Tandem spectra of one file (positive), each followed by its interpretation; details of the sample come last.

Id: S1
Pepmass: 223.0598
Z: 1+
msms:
- {MZ: 162.028, intensity: 32.3}
- {MZ: 134.034, intensity: 35.6}
- {MZ: 133.028, intensity: 32.2, annotation: "C8H5O2+"}
- {MZ: 123.040, intensity: 22.5}
- {MZ: 107.046, intensity: 19.3}
- {MZ: 106.040, intensity: 33.2}
- {MZ: 105.033, intensity: 41.8, annotation: "C7H5O+"}
- {MZ: 91.054, intensity: 20.3}
- {MZ: 79.053, intensity: 34.1, annotation: "C6H7+"}
- {MZ: 78.046, intensity: 100.0}
- {MZ: 77.040, intensity: 42.3, annotation: "C6H5+"}
- {MZ: 76.030, intensity: 18.4}
- {MZ: 66.048, intensity: 23.7}
- {MZ: 55.054, intensity: 19.5}
Assignment: C11H10O5, [M+H]+: Isofraxidin or an isomer (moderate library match). COc1cc2ccc(=O)oc2c(OC)c1O Alternative with the same formula: Fraxidin (COc1cc2ccc(=O)oc2c(O)c1OC). Class: Phenylpropanoids and polyketides > Coumarins and derivatives. Retention time: 2658 s.

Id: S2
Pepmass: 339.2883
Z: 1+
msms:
- {MZ: 321.276, intensity: 72.7, annotation: "C21H37O2+"}
- {MZ: 303.267, intensity: 22.8, annotation: "C21H35O+"}
- {MZ: 175.146, intensity: 39.2, annotation: "C13H19+"}
- {MZ: 159.114, intensity: 24.1}
- {MZ: 149.131, intensity: 26.3, annotation: "C11H17+"}
- {MZ: 123.114, intensity: 49.1}
- {MZ: 119.084, intensity: 23.2, annotation: "C9H11+"}
- {MZ: 109.102, intensity: 41.4, annotation: "C8H13+"}
- {MZ: 99.080, intensity: 22.9, annotation: "C6H11O+"}
- {MZ: 95.084, intensity: 56.2, annotation: "C7H11+"}
- {MZ: 93.070, intensity: 21.7, annotation: "C7H9+"}
- {MZ: 83.084, intensity: 33.1, annotation: "C6H11+"}
- {MZ: 81.070, intensity: 100.0, annotation: "C6H9+"}
- {MZ: 69.070, intensity: 38.9, annotation: "C5H9+"}
Assignment: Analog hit: FA 18:1;O2 | [M+H-H2O]+ | delta +42.0470 | +C3H6. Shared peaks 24, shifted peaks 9. That gives C21H39O3+. The scaffold is a hypothesis. Retention time: 2667 s.

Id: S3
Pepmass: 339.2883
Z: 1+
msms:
- {MZ: 133.098, intensity: 12.9}
- {MZ: 123.116, intensity: 24.2, annotation: "C9H15+"}
- {MZ: 123.079, intensity: 13.1, annotation: "C8H11O+"}
- {MZ: 109.101, intensity: 24.6, annotation: "C8H13+"}
- {MZ: 107.085, intensity: 22.6, annotation: "C8H11+"}
- {MZ: 95.085, intensity: 48.1, annotation: "C7H11+"}
- {MZ: 93.070, intensity: 21.0, annotation: "C7H9+"}
- {MZ: 83.085, intensity: 15.0, annotation: "C6H11+"}
- {MZ: 81.070, intensity: 100.0, annotation: "C6H9+"}
- {MZ: 71.085, intensity: 15.0, annotation: "C5H11+"}
- {MZ: 69.070, intensity: 33.0, annotation: "C5H9+"}
- {MZ: 67.056, intensity: 19.5}
- {MZ: 57.070, intensity: 13.6, annotation: "C4H9+"}
- {MZ: 55.055, intensity: 14.3, annotation: "C4H7+"}
Assignment: The ion is C21H39O3+. Class: Glycerolipids. Retention time: 2668 s.

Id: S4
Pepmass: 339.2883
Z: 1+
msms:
- {MZ: 119.083, intensity: 12.2}
- {MZ: 109.100, intensity: 14.8, annotation: "C8H13+"}
- {MZ: 109.063, intensity: 10.5, annotation: "C7H9O+"}
- {MZ: 107.083, intensity: 21.6}
- {MZ: 95.085, intensity: 39.2, annotation: "C7H11+"}
- {MZ: 93.068, intensity: 19.6, annotation: "C7H9+"}
- {MZ: 83.086, intensity: 13.0, annotation: "C6H11+"}
- {MZ: 81.069, intensity: 100.0, annotation: "C6H9+"}
- {MZ: 79.055, intensity: 16.0, annotation: "C6H7+"}
- {MZ: 71.086, intensity: 12.1, annotation: "C5H11+"}
- {MZ: 69.070, intensity: 33.0, annotation: "C5H9+"}
- {MZ: 67.054, intensity: 25.0, annotation: "C5H7+"}
- {MZ: 57.071, intensity: 13.4, annotation: "C4H9+"}
- {MZ: 55.055, intensity: 38.6, annotation: "C4H7+"}
Assignment: The ion is C21H39O3+. Class: Glycerolipids. Retention time: 2668 s.

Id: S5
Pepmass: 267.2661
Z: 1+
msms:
- {MZ: 109.100, intensity: 10.4, annotation: "C8H13+"}
- {MZ: 105.070, intensity: 5.2}
- {MZ: 95.086, intensity: 47.5, annotation: "C7H11+"}
- {MZ: 93.070, intensity: 7.0, annotation: "C7H9+"}
- {MZ: 91.053, intensity: 10.3}
- {MZ: 83.086, intensity: 16.1, annotation: "C6H11+"}
- {MZ: 81.070, intensity: 66.1, annotation: "C6H9+"}
- {MZ: 79.054, intensity: 21.1, annotation: "C6H7+"}
- {MZ: 77.039, intensity: 5.6}
- {MZ: 71.050, intensity: 10.3, annotation: "C4H7O+"}
- {MZ: 69.071, intensity: 37.1, annotation: "C5H9+"}
- {MZ: 67.055, intensity: 70.1, annotation: "C5H7+"}
- {MZ: 57.070, intensity: 33.2, annotation: "C4H9+"}
- {MZ: 55.055, intensity: 100.0, annotation: "C4H7+"}
Assignment: The ion is C18H35O+. Class: Fatty Acyls. Retention time: 2671 s.

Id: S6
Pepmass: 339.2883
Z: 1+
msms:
- {MZ: 322.281, intensity: 21.9}
- {MZ: 321.277, intensity: 100.0, annotation: "C21H37O2+"}
- {MZ: 175.146, intensity: 48.6, annotation: "C13H19+"}
- {MZ: 165.128, intensity: 22.5}
- {MZ: 149.132, intensity: 30.2, annotation: "C11H17+"}
- {MZ: 137.130, intensity: 22.0}
- {MZ: 123.116, intensity: 49.7, annotation: "C9H15+"}
- {MZ: 109.101, intensity: 35.3, annotation: "C8H13+"}
- {MZ: 99.080, intensity: 28.4, annotation: "C6H11O+"}
- {MZ: 97.101, intensity: 23.5, annotation: "C7H13+"}
- {MZ: 95.085, intensity: 61.7, annotation: "C7H11+"}
- {MZ: 83.086, intensity: 30.6, annotation: "C6H11+"}
- {MZ: 81.070, intensity: 99.3, annotation: "C6H9+"}
- {MZ: 69.070, intensity: 32.3, annotation: "C5H9+"}
Assignment: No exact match. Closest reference: FA 18:1;O2 ([M+H-H2O]+ 297.2424), shifted by +42.0470 (+C3H6). (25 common, 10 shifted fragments) Ion formula C21H39O3+. Treat the relationship as a lead only. Retention time: 2671 s.

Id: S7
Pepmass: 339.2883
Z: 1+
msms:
- {MZ: 175.147, intensity: 12.3, annotation: "C13H19+"}
- {MZ: 135.114, intensity: 13.8}
- {MZ: 123.114, intensity: 19.7}
- {MZ: 119.084, intensity: 12.9, annotation: "C9H11+"}
- {MZ: 109.100, intensity: 22.7, annotation: "C8H13+"}
- {MZ: 107.085, intensity: 21.6, annotation: "C8H11+"}
- {MZ: 95.085, intensity: 44.3, annotation: "C7H11+"}
- {MZ: 93.070, intensity: 20.3, annotation: "C7H9+"}
- {MZ: 83.085, intensity: 19.0, annotation: "C6H11+"}
- {MZ: 81.070, intensity: 100.0, annotation: "C6H9+"}
- {MZ: 71.086, intensity: 14.2, annotation: "C5H11+"}
- {MZ: 69.070, intensity: 31.6, annotation: "C5H9+"}
- {MZ: 67.054, intensity: 15.0, annotation: "C5H7+"}
- {MZ: 55.055, intensity: 25.0, annotation: "C4H7+"}
Assignment: The ion is C21H39O3+. Class: Glycerolipids. Retention time: 2672 s.

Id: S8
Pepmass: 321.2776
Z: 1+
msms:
- {MZ: 149.130, intensity: 46.7}
- {MZ: 139.073, intensity: 46.9, annotation: "C8H11O2+"}
- {MZ: 135.115, intensity: 61.6, annotation: "C10H15+"}
- {MZ: 121.100, intensity: 75.1}
- {MZ: 121.063, intensity: 43.5, annotation: "C8H9O+"}
- {MZ: 109.100, intensity: 43.3, annotation: "C8H13+"}
- {MZ: 107.084, intensity: 71.4, annotation: "C8H11+"}
- {MZ: 97.101, intensity: 49.9, annotation: "C7H13+"}
- {MZ: 95.085, intensity: 84.8, annotation: "C7H11+"}
- {MZ: 93.070, intensity: 80.6, annotation: "C7H9+"}
- {MZ: 83.085, intensity: 65.9, annotation: "C6H11+"}
- {MZ: 81.071, intensity: 88.8}
- {MZ: 69.070, intensity: 100.0, annotation: "C5H9+"}
- {MZ: 57.071, intensity: 68.7, annotation: "C4H9+"}
Assignment: The ion is C21H37O2+. Retention time: 2673 s.

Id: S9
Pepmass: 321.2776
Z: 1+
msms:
- {MZ: 121.099, intensity: 49.3}
- {MZ: 109.101, intensity: 32.8, annotation: "C8H13+"}
- {MZ: 107.085, intensity: 57.4, annotation: "C8H11+"}
- {MZ: 97.100, intensity: 21.9, annotation: "C7H13+"}
- {MZ: 95.085, intensity: 63.1, annotation: "C7H11+"}
- {MZ: 93.070, intensity: 95.8, annotation: "C7H9+"}
- {MZ: 83.085, intensity: 42.1, annotation: "C6H11+"}
- {MZ: 81.070, intensity: 100.0, annotation: "C6H9+"}
- {MZ: 79.054, intensity: 45.6, annotation: "C6H7+"}
- {MZ: 71.086, intensity: 23.6, annotation: "C5H11+"}
- {MZ: 69.070, intensity: 70.0, annotation: "C5H9+"}
- {MZ: 67.054, intensity: 32.9, annotation: "C5H7+"}
- {MZ: 57.070, intensity: 61.6, annotation: "C4H9+"}
- {MZ: 55.055, intensity: 66.6, annotation: "C4H7+"}
Assignment: The ion is C21H37O2+. Retention time: 2674 s.

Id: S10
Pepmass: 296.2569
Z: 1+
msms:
- {MZ: 119.081, intensity: 27.3}
- {MZ: 109.098, intensity: 32.8}
- {MZ: 107.086, intensity: 27.1, annotation: "C8H11+"}
- {MZ: 105.070, intensity: 40.1, annotation: "C8H9+"}
- {MZ: 95.086, intensity: 75.2, annotation: "C7H11+"}
- {MZ: 93.072, intensity: 41.6}
- {MZ: 91.053, intensity: 27.2, annotation: "C7H7+"}
- {MZ: 81.072, intensity: 68.0}
- {MZ: 79.057, intensity: 46.9}
- {MZ: 71.084, intensity: 30.9, annotation: "C5H11+"}
- {MZ: 69.070, intensity: 78.8, annotation: "C5H9+"}
- {MZ: 67.054, intensity: 100.0, annotation: "C5H7+"}
- {MZ: 57.069, intensity: 61.0, annotation: "C4H9+"}
- {MZ: 55.055, intensity: 91.1, annotation: "C4H7+"}
Assignment: The ion is C18H34NO2+. Retention time: 2675 s.

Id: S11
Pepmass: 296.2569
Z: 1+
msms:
- {MZ: 119.082, intensity: 18.6}
- {MZ: 105.070, intensity: 32.7, annotation: "C8H9+"}
- {MZ: 95.085, intensity: 43.0, annotation: "C7H11+"}
- {MZ: 93.069, intensity: 49.6, annotation: "C7H9+"}
- {MZ: 91.052, intensity: 42.3, annotation: "C7H7+"}
- {MZ: 83.048, intensity: 20.4, annotation: "C5H7O+"}
- {MZ: 81.070, intensity: 72.3, annotation: "C6H9+"}
- {MZ: 81.031, intensity: 30.1}
- {MZ: 79.056, intensity: 32.3}
- {MZ: 77.039, intensity: 23.7, annotation: "C6H5+"}
- {MZ: 69.070, intensity: 58.6, annotation: "C5H9+"}
- {MZ: 67.055, intensity: 89.6, annotation: "C5H7+"}
- {MZ: 57.071, intensity: 42.6, annotation: "C4H9+"}
- {MZ: 55.055, intensity: 100.0, annotation: "C4H7+"}
Assignment: C18H34NO2+; most likely C18H30O2 as [M+NH4]+. No structure assigned. Retention time: 2675 s.

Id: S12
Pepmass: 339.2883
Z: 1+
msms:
- {MZ: 321.276, intensity: 92.6, annotation: "C21H37O2+"}
- {MZ: 175.147, intensity: 59.4, annotation: "C13H19+"}
- {MZ: 165.127, intensity: 25.8, annotation: "C11H17O+"}
- {MZ: 151.110, intensity: 25.6, annotation: "C10H15O+"}
- {MZ: 149.130, intensity: 27.8}
- {MZ: 123.116, intensity: 48.8, annotation: "C9H15+"}
- {MZ: 109.101, intensity: 43.5, annotation: "C8H13+"}
- {MZ: 107.084, intensity: 24.6, annotation: "C8H11+"}
- {MZ: 95.086, intensity: 62.2, annotation: "C7H11+"}
- {MZ: 93.070, intensity: 23.9, annotation: "C7H9+"}
- {MZ: 83.085, intensity: 27.7, annotation: "C6H11+"}
- {MZ: 81.070, intensity: 100.0, annotation: "C6H9+"}
- {MZ: 71.085, intensity: 23.0, annotation: "C5H11+"}
- {MZ: 69.070, intensity: 31.7, annotation: "C5H9+"}
Assignment: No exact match. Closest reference: FA 18:1;O2 ([M+H-H2O]+ 297.2424), shifted by +42.0470 (+C3H6). (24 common, 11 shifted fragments) Ion formula C21H39O3+. The link is tentative. Retention time: 2676 s.

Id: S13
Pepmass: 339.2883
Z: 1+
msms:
- {MZ: 133.100, intensity: 14.3}
- {MZ: 123.113, intensity: 17.6}
- {MZ: 123.079, intensity: 15.7, annotation: "C8H11O+"}
- {MZ: 119.082, intensity: 13.4}
- {MZ: 109.100, intensity: 23.8, annotation: "C8H13+"}
- {MZ: 109.063, intensity: 13.7, annotation: "C7H9O+"}
- {MZ: 107.084, intensity: 17.6, annotation: "C8H11+"}
- {MZ: 95.085, intensity: 51.8, annotation: "C7H11+"}
- {MZ: 93.069, intensity: 23.0, annotation: "C7H9+"}
- {MZ: 83.086, intensity: 15.8, annotation: "C6H11+"}
- {MZ: 81.070, intensity: 100.0, annotation: "C6H9+"}
- {MZ: 69.070, intensity: 25.5, annotation: "C5H9+"}
- {MZ: 67.055, intensity: 13.3, annotation: "C5H7+"}
- {MZ: 55.055, intensity: 30.5, annotation: "C4H7+"}
Assignment: The ion is C21H39O3+. Retention time: 2676 s.

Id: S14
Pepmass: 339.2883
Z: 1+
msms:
- {MZ: 121.100, intensity: 9.9}
- {MZ: 109.100, intensity: 14.1, annotation: "C8H13+"}
- {MZ: 107.086, intensity: 22.9, annotation: "C8H11+"}
- {MZ: 105.069, intensity: 15.3, annotation: "C8H9+"}
- {MZ: 95.085, intensity: 51.2, annotation: "C7H11+"}
- {MZ: 93.070, intensity: 33.6, annotation: "C7H9+"}
- {MZ: 83.086, intensity: 14.6, annotation: "C6H11+"}
- {MZ: 81.070, intensity: 100.0, annotation: "C6H9+"}
- {MZ: 79.054, intensity: 27.9, annotation: "C6H7+"}
- {MZ: 71.086, intensity: 10.7, annotation: "C5H11+"}
- {MZ: 69.071, intensity: 28.7, annotation: "C5H9+"}
- {MZ: 67.054, intensity: 27.0, annotation: "C5H7+"}
- {MZ: 57.070, intensity: 12.0, annotation: "C4H9+"}
- {MZ: 55.055, intensity: 56.0, annotation: "C4H7+"}
Assignment: The ion is C21H39O3+. Class: Glycerolipids. Retention time: 2677 s.

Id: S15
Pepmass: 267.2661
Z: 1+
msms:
- {MZ: 109.102, intensity: 13.8, annotation: "C8H13+"}
- {MZ: 107.085, intensity: 5.5, annotation: "C8H11+"}
- {MZ: 105.069, intensity: 4.3}
- {MZ: 95.085, intensity: 33.5, annotation: "C7H11+"}
- {MZ: 93.070, intensity: 10.3, annotation: "C7H9+"}
- {MZ: 91.054, intensity: 13.2}
- {MZ: 83.085, intensity: 10.6, annotation: "C6H11+"}
- {MZ: 81.070, intensity: 61.4, annotation: "C6H9+"}
- {MZ: 79.053, intensity: 14.8, annotation: "C6H7+"}
- {MZ: 71.051, intensity: 7.4}
- {MZ: 69.070, intensity: 34.7, annotation: "C5H9+"}
- {MZ: 67.055, intensity: 57.4, annotation: "C5H7+"}
- {MZ: 57.071, intensity: 22.5, annotation: "C4H9+"}
- {MZ: 55.055, intensity: 100.0, annotation: "C4H7+"}
Assignment: C18H35O+; most likely C18H34O as [M+H]+. No structure assigned. Retention time: 2678 s.

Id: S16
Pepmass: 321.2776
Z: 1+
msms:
- {MZ: 149.131, intensity: 32.4, annotation: "C11H17+"}
- {MZ: 139.075, intensity: 53.2, annotation: "C8H11O2+"}
- {MZ: 135.116, intensity: 35.9, annotation: "C10H15+"}
- {MZ: 121.100, intensity: 58.7}
- {MZ: 109.099, intensity: 44.5, annotation: "C8H13+"}
- {MZ: 107.084, intensity: 57.5, annotation: "C8H11+"}
- {MZ: 97.101, intensity: 42.1, annotation: "C7H13+"}
- {MZ: 95.084, intensity: 65.4, annotation: "C7H11+"}
- {MZ: 93.070, intensity: 100.0, annotation: "C7H9+"}
- {MZ: 83.085, intensity: 55.9, annotation: "C6H11+"}
- {MZ: 81.070, intensity: 58.5, annotation: "C6H9+"}
- {MZ: 69.071, intensity: 66.6}
- {MZ: 57.070, intensity: 64.3, annotation: "C4H9+"}
- {MZ: 55.055, intensity: 32.9, annotation: "C4H7+"}
Assignment: The ion is C21H37O2+. Retention time: 2678 s.

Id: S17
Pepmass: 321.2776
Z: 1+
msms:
- {MZ: 121.101, intensity: 40.5}
- {MZ: 109.100, intensity: 30.9, annotation: "C8H13+"}
- {MZ: 107.086, intensity: 82.2, annotation: "C8H11+"}
- {MZ: 97.099, intensity: 22.9, annotation: "C7H13+"}
- {MZ: 97.065, intensity: 24.5, annotation: "C6H9O+"}
- {MZ: 95.085, intensity: 67.9, annotation: "C7H11+"}
- {MZ: 93.069, intensity: 86.5, annotation: "C7H9+"}
- {MZ: 83.085, intensity: 43.3, annotation: "C6H11+"}
- {MZ: 81.070, intensity: 66.3, annotation: "C6H9+"}
- {MZ: 79.055, intensity: 30.9, annotation: "C6H7+"}
- {MZ: 69.070, intensity: 100.0, annotation: "C5H9+"}
- {MZ: 67.055, intensity: 28.2, annotation: "C5H7+"}
- {MZ: 57.071, intensity: 56.9, annotation: "C4H9+"}
- {MZ: 55.055, intensity: 86.9, annotation: "C4H7+"}
Assignment: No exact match. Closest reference: FA 18:1 ([M+H-H2O]+ 265.2526), shifted by +56.0262 (+C3H4O). (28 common, 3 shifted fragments) That gives C21H37O2+. The formula is firmer than the structure. Possibly an in-source product of S12. Retention time: 2678 s.

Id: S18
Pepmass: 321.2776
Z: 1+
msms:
- {MZ: 121.100, intensity: 17.6}
- {MZ: 107.084, intensity: 39.8, annotation: "C8H11+"}
- {MZ: 105.069, intensity: 21.6, annotation: "C8H9+"}
- {MZ: 95.086, intensity: 43.1, annotation: "C7H11+"}
- {MZ: 93.070, intensity: 63.0, annotation: "C7H9+"}
- {MZ: 91.054, intensity: 32.8, annotation: "C7H7+"}
- {MZ: 83.085, intensity: 21.5, annotation: "C6H11+"}
- {MZ: 81.070, intensity: 70.2, annotation: "C6H9+"}
- {MZ: 79.054, intensity: 54.3, annotation: "C6H7+"}
- {MZ: 77.038, intensity: 24.6, annotation: "C6H5+"}
- {MZ: 69.071, intensity: 76.9, annotation: "C5H9+"}
- {MZ: 67.054, intensity: 56.2, annotation: "C5H7+"}
- {MZ: 57.070, intensity: 41.0, annotation: "C4H9+"}
- {MZ: 55.055, intensity: 100.0, annotation: "C4H7+"}
Assignment: The ion is C21H37O2+. Retention time: 2679 s.

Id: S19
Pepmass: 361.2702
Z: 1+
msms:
- {MZ: 361.270, intensity: 100.0, annotation: "C21H38NaO3+ precursor"}
- {MZ: 300.228, intensity: 2.7}
- {MZ: 284.260, intensity: 3.8}
- {MZ: 283.259, intensity: 16.5, annotation: "C18H35O2+"}
- {MZ: 217.158, intensity: 3.6}
- {MZ: 157.096, intensity: 2.5}
- {MZ: 135.122, intensity: 3.5}
- {MZ: 123.115, intensity: 3.0}
- {MZ: 121.099, intensity: 4.2}
- {MZ: 109.100, intensity: 4.3}
- {MZ: 95.087, intensity: 4.9}
- {MZ: 83.086, intensity: 3.3, annotation: "C6H11+"}
- {MZ: 69.069, intensity: 3.1, annotation: "C5H9+"}
- {MZ: 57.071, intensity: 4.2, annotation: "C4H9+"}
Assignment: The ion is C21H38NaO3+. This ion alone may not settle the call. Retention time: 2679 s.

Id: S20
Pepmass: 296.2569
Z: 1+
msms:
- {MZ: 107.087, intensity: 22.6}
- {MZ: 105.069, intensity: 14.9, annotation: "C8H9+"}
- {MZ: 95.085, intensity: 25.1, annotation: "C7H11+"}
- {MZ: 93.072, intensity: 25.2}
- {MZ: 91.054, intensity: 61.7, annotation: "C7H7+"}
- {MZ: 81.071, intensity: 57.1, annotation: "C6H9+"}
- {MZ: 81.037, intensity: 30.1}
- {MZ: 79.053, intensity: 67.1, annotation: "C6H7+"}
- {MZ: 77.039, intensity: 15.3, annotation: "C6H5+"}
- {MZ: 69.070, intensity: 74.2, annotation: "C5H9+"}
- {MZ: 67.055, intensity: 79.4, annotation: "C5H7+"}
- {MZ: 55.054, intensity: 100.0, annotation: "C4H7+"}
- {MZ: 55.019, intensity: 32.0, annotation: "C3H3O+"}
- {MZ: 53.041, intensity: 50.1}
Assignment: C18H34NO2+; most likely C18H30O2 as [M+NH4]+. No structure assigned. Retention time: 2683 s.

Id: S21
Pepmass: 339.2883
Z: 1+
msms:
- {MZ: 322.278, intensity: 40.3}
- {MZ: 321.277, intensity: 100.0, annotation: "C21H37O2+"}
- {MZ: 175.147, intensity: 43.7, annotation: "C13H19+"}
- {MZ: 149.134, intensity: 36.5}
- {MZ: 147.119, intensity: 41.7}
- {MZ: 137.131, intensity: 37.7, annotation: "C10H17+"}
- {MZ: 135.115, intensity: 55.0, annotation: "C10H15+"}
- {MZ: 123.116, intensity: 68.4, annotation: "C9H15+"}
- {MZ: 107.082, intensity: 46.0}
- {MZ: 95.085, intensity: 89.3, annotation: "C7H11+"}
- {MZ: 93.069, intensity: 40.5, annotation: "C7H9+"}
- {MZ: 83.084, intensity: 69.8, annotation: "C6H11+"}
- {MZ: 81.070, intensity: 96.1, annotation: "C6H9+"}
- {MZ: 67.054, intensity: 41.7, annotation: "C5H7+"}
Assignment: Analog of FA 18:2;O; mass difference +42.0470, +C3H6. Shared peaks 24, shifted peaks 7. That gives C21H38O3 ([M+H]+). The link is tentative. Retention time: 2685 s.

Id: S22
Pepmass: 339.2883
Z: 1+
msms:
- {MZ: 133.100, intensity: 23.1}
- {MZ: 121.101, intensity: 21.3}
- {MZ: 119.083, intensity: 24.3}
- {MZ: 109.099, intensity: 38.4}
- {MZ: 107.084, intensity: 29.1, annotation: "C8H11+"}
- {MZ: 105.070, intensity: 24.8, annotation: "C8H9+"}
- {MZ: 95.086, intensity: 66.8, annotation: "C7H11+"}
- {MZ: 93.070, intensity: 45.0, annotation: "C7H9+"}
- {MZ: 83.085, intensity: 44.8, annotation: "C6H11+"}
- {MZ: 81.071, intensity: 100.0, annotation: "C6H9+"}
- {MZ: 79.055, intensity: 23.4, annotation: "C6H7+"}
- {MZ: 69.070, intensity: 70.6, annotation: "C5H9+"}
- {MZ: 67.054, intensity: 18.6, annotation: "C5H7+"}
- {MZ: 55.056, intensity: 38.5}
Assignment: The ion is C21H39O3+. Class: Glycerolipids. Retention time: 2685 s.

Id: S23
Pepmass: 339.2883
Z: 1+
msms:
- {MZ: 117.064, intensity: 15.7}
- {MZ: 109.099, intensity: 23.5}
- {MZ: 107.083, intensity: 23.5}
- {MZ: 105.070, intensity: 27.9, annotation: "C8H9+"}
- {MZ: 95.085, intensity: 47.6, annotation: "C7H11+"}
- {MZ: 93.069, intensity: 52.3, annotation: "C7H9+"}
- {MZ: 91.057, intensity: 21.2}
- {MZ: 81.070, intensity: 100.0, annotation: "C6H9+"}
- {MZ: 81.031, intensity: 18.0}
- {MZ: 79.055, intensity: 48.8, annotation: "C6H7+"}
- {MZ: 69.070, intensity: 52.2, annotation: "C5H9+"}
- {MZ: 67.055, intensity: 35.0, annotation: "C5H7+"}
- {MZ: 57.067, intensity: 15.4}
- {MZ: 55.055, intensity: 60.4, annotation: "C4H7+"}
Assignment: The ion is C21H39O3+. Retention time: 2685 s.

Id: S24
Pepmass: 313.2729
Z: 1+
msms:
- {MZ: 313.270, intensity: 32.4, annotation: "C19H37O3+ precursor"}
- {MZ: 123.116, intensity: 10.8, annotation: "C9H15+"}
- {MZ: 109.099, intensity: 19.8}
- {MZ: 97.101, intensity: 13.4, annotation: "C7H13+"}
- {MZ: 95.084, intensity: 32.1, annotation: "C7H11+"}
- {MZ: 85.100, intensity: 28.7, annotation: "C6H13+"}
- {MZ: 83.086, intensity: 16.8, annotation: "C6H11+"}
- {MZ: 81.070, intensity: 16.3, annotation: "C6H9+"}
- {MZ: 71.088, intensity: 31.3}
- {MZ: 69.069, intensity: 23.3, annotation: "C5H9+"}
- {MZ: 67.053, intensity: 15.2, annotation: "C5H7+"}
- {MZ: 57.070, intensity: 100.0, annotation: "C4H9+"}
- {MZ: 57.035, intensity: 30.9}
- {MZ: 55.054, intensity: 14.0, annotation: "C4H7+"}
Assignment: The ion is C19H37O3+. Class: Glycerolipids. Retention time: 2686 s.

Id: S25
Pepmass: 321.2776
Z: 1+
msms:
- {MZ: 149.132, intensity: 34.9, annotation: "C11H17+"}
- {MZ: 139.075, intensity: 57.1, annotation: "C8H11O2+"}
- {MZ: 135.115, intensity: 37.2, annotation: "C10H15+"}
- {MZ: 121.100, intensity: 79.9}
- {MZ: 109.101, intensity: 49.5, annotation: "C8H13+"}
- {MZ: 107.085, intensity: 77.4, annotation: "C8H11+"}
- {MZ: 97.101, intensity: 43.6, annotation: "C7H13+"}
- {MZ: 95.085, intensity: 71.8, annotation: "C7H11+"}
- {MZ: 93.070, intensity: 100.0, annotation: "C7H9+"}
- {MZ: 83.085, intensity: 59.9, annotation: "C6H11+"}
- {MZ: 81.070, intensity: 62.6, annotation: "C6H9+"}
- {MZ: 71.087, intensity: 42.5, annotation: "C5H11+"}
- {MZ: 69.070, intensity: 79.1, annotation: "C5H9+"}
- {MZ: 57.071, intensity: 58.1, annotation: "C4H9+"}
Assignment: The ion is C21H37O2+. Retention time: 2687 s.

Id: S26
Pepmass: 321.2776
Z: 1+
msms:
- {MZ: 121.100, intensity: 20.3}
- {MZ: 107.085, intensity: 46.7, annotation: "C8H11+"}
- {MZ: 105.070, intensity: 28.2, annotation: "C8H9+"}
- {MZ: 97.065, intensity: 21.0, annotation: "C6H9O+"}
- {MZ: 95.085, intensity: 46.1, annotation: "C7H11+"}
- {MZ: 93.070, intensity: 87.1, annotation: "C7H9+"}
- {MZ: 91.054, intensity: 36.3, annotation: "C7H7+"}
- {MZ: 83.087, intensity: 23.8}
- {MZ: 81.070, intensity: 70.9, annotation: "C6H9+"}
- {MZ: 79.054, intensity: 62.9, annotation: "C6H7+"}
- {MZ: 69.070, intensity: 81.2, annotation: "C5H9+"}
- {MZ: 67.054, intensity: 45.7, annotation: "C5H7+"}
- {MZ: 57.070, intensity: 50.3, annotation: "C4H9+"}
- {MZ: 55.055, intensity: 100.0, annotation: "C4H7+"}
Assignment: The ion is C21H37O2+. Retention time: 2688 s.

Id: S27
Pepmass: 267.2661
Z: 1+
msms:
- {MZ: 123.115, intensity: 9.7, annotation: "C9H15+"}
- {MZ: 109.101, intensity: 37.5, annotation: "C8H13+"}
- {MZ: 97.101, intensity: 13.8, annotation: "C7H13+"}
- {MZ: 95.086, intensity: 62.1, annotation: "C7H11+"}
- {MZ: 83.084, intensity: 24.5, annotation: "C6H11+"}
- {MZ: 82.072, intensity: 8.0}
- {MZ: 81.070, intensity: 100.0, annotation: "C6H9+"}
- {MZ: 79.055, intensity: 7.2, annotation: "C6H7+"}
- {MZ: 71.048, intensity: 10.1, annotation: "C4H7O+"}
- {MZ: 69.070, intensity: 45.1, annotation: "C5H9+"}
- {MZ: 67.054, intensity: 58.1, annotation: "C5H7+"}
- {MZ: 57.071, intensity: 39.9, annotation: "C4H9+"}
- {MZ: 57.032, intensity: 7.0, annotation: "C3H5O+"}
- {MZ: 55.055, intensity: 71.4, annotation: "C4H7+"}
Assignment: The ion is C18H35O+. Class: Fatty Acyls. Retention time: 2691 s.

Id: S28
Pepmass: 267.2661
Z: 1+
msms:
- {MZ: 109.098, intensity: 13.7}
- {MZ: 105.070, intensity: 7.2}
- {MZ: 96.088, intensity: 6.8}
- {MZ: 95.085, intensity: 39.5, annotation: "C7H11+"}
- {MZ: 93.071, intensity: 7.5, annotation: "C7H9+"}
- {MZ: 83.084, intensity: 8.8, annotation: "C6H11+"}
- {MZ: 81.069, intensity: 78.2, annotation: "C6H9+"}
- {MZ: 79.055, intensity: 19.8, annotation: "C6H7+"}
- {MZ: 71.086, intensity: 8.6, annotation: "C5H11+"}
- {MZ: 71.049, intensity: 8.8, annotation: "C4H7O+"}
- {MZ: 69.071, intensity: 37.9, annotation: "C5H9+"}
- {MZ: 67.055, intensity: 70.5, annotation: "C5H7+"}
- {MZ: 57.070, intensity: 38.0, annotation: "C4H9+"}
- {MZ: 55.055, intensity: 100.0, annotation: "C4H7+"}
Assignment: The ion is C18H35O+. Class: Fatty Acyls. Retention time: 2691 s.

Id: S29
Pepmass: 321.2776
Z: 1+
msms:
- {MZ: 135.116, intensity: 36.0, annotation: "C10H15+"}
- {MZ: 121.100, intensity: 74.7}
- {MZ: 109.101, intensity: 35.6, annotation: "C8H13+"}
- {MZ: 107.086, intensity: 83.5, annotation: "C8H11+"}
- {MZ: 97.101, intensity: 36.1, annotation: "C7H13+"}
- {MZ: 95.085, intensity: 70.7, annotation: "C7H11+"}
- {MZ: 93.069, intensity: 100.0, annotation: "C7H9+"}
- {MZ: 83.086, intensity: 59.7, annotation: "C6H11+"}
- {MZ: 81.071, intensity: 76.3, annotation: "C6H9+"}
- {MZ: 71.086, intensity: 39.2, annotation: "C5H11+"}
- {MZ: 69.070, intensity: 62.5, annotation: "C5H9+"}
- {MZ: 67.056, intensity: 36.8}
- {MZ: 57.071, intensity: 51.1, annotation: "C4H9+"}
- {MZ: 55.056, intensity: 52.0}
Assignment: The ion is C21H37O2+. Retention time: 2695 s.

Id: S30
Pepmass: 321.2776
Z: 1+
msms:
- {MZ: 123.077, intensity: 29.3}
- {MZ: 121.100, intensity: 42.8}
- {MZ: 107.087, intensity: 63.5, annotation: "C8H11+"}
- {MZ: 97.096, intensity: 29.4}
- {MZ: 97.063, intensity: 41.6, annotation: "C6H9O+"}
- {MZ: 95.085, intensity: 74.1, annotation: "C7H11+"}
- {MZ: 93.070, intensity: 74.8, annotation: "C7H9+"}
- {MZ: 83.085, intensity: 42.7, annotation: "C6H11+"}
- {MZ: 81.071, intensity: 69.6, annotation: "C6H9+"}
- {MZ: 79.055, intensity: 65.0, annotation: "C6H7+"}
- {MZ: 69.070, intensity: 50.9, annotation: "C5H9+"}
- {MZ: 67.054, intensity: 25.7, annotation: "C5H7+"}
- {MZ: 57.071, intensity: 45.2, annotation: "C4H9+"}
- {MZ: 55.055, intensity: 100.0, annotation: "C4H7+"}
Assignment: The ion is C21H37O2+. Retention time: 2696 s.

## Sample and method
Source: Sarcandra hainanensis
Mass spectrometer: 6520B Q-TOF LC/MS
Sample: material: plant extract
Title: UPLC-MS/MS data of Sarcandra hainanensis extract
